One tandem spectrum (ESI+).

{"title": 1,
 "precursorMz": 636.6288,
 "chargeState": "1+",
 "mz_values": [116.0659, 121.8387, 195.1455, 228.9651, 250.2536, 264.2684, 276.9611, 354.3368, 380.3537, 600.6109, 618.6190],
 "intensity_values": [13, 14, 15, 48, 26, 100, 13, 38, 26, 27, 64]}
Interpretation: [M+H]+ of Cer 41:1;O2, C41H81NO3. tR 9.0 min. Energy setting: 23.
Peaks:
- 250.2536 C17H32N+
- 264.2684 C18H34N+
- 354.3368 C22H44NO2+
- 618.6190 C41H80NO2+ (H2O lost)

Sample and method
Source: Homo sapiens
Mass spectrometer: Thermo Orbitrap Exploris 240
Study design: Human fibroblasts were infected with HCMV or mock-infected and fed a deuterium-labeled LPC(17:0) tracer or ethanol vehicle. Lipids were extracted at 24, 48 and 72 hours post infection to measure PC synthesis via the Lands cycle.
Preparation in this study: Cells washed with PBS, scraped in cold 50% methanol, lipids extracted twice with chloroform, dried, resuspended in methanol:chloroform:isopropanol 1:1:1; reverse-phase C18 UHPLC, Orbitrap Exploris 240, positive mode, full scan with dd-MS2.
Treatment: HCMV infection (TB40/E-GFP)
Material: cultured fibroblast cells
Time: 48 hours post infection
Strain: HFF-hTERT fibroblasts
Project: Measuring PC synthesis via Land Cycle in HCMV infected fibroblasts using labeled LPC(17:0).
